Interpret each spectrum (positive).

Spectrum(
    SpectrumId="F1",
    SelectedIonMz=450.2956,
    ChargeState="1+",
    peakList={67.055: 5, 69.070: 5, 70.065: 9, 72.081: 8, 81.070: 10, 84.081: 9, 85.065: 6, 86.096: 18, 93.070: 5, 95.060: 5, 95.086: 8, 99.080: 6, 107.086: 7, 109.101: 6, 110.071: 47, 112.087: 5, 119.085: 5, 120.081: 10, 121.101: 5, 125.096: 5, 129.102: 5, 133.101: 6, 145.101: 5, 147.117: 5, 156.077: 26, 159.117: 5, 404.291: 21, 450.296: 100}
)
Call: Tentative composition C24H40N3O5+. tR 4.3 min.

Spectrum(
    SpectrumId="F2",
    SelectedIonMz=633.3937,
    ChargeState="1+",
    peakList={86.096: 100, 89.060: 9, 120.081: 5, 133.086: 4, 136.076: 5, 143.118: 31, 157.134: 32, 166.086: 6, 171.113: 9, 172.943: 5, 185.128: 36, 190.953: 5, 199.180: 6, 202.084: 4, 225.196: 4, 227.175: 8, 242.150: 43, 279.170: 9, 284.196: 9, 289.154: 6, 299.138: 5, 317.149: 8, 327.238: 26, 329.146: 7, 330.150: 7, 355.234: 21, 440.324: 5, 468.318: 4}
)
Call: Ion C32H53N6O7+, likely [M+H]+ of C32H52N6O7; structure open. Likely class: Polypeptides. tR 4.2 min.

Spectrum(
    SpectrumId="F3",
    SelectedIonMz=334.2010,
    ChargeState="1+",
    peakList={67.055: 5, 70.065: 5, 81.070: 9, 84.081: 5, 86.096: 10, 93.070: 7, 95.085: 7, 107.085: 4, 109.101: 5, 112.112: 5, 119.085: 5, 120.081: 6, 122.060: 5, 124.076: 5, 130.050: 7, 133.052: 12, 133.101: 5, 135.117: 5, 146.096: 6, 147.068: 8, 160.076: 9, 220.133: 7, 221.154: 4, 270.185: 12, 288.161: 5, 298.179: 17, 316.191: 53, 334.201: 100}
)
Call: Fragments: 316.191 C19H26NO3+, 298.179 C19H24NO2+, 270.185 C18H24NO+, 160.076 C10H10NO+, 86.096 C5H12N+, 81.070 C6H9+. Ion C19H28NO4+, likely [M+H]+ of C19H27NO4; structure open. tR 4.3 min.

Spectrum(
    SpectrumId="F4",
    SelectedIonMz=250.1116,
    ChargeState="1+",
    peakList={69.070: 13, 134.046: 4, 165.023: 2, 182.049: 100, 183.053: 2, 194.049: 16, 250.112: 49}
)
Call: Assigned ions: 194.049 C7H8N5S+, 182.049 C6H8N5S+. Composition C11H16N5S+; not identified further. tR 4.2 min.

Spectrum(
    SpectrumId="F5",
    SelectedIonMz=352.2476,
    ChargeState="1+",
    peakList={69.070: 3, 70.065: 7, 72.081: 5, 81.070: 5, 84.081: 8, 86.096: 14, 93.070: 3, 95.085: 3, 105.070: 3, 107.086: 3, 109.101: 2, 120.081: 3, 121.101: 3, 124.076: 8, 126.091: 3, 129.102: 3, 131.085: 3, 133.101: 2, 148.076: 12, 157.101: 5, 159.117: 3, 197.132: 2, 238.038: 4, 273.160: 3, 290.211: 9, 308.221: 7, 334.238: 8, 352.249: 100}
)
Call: Composition C20H34NO4+; not identified further. tR 4.1 min.

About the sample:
Source: Homo sapiens
Acquired on: Q Exactive
Study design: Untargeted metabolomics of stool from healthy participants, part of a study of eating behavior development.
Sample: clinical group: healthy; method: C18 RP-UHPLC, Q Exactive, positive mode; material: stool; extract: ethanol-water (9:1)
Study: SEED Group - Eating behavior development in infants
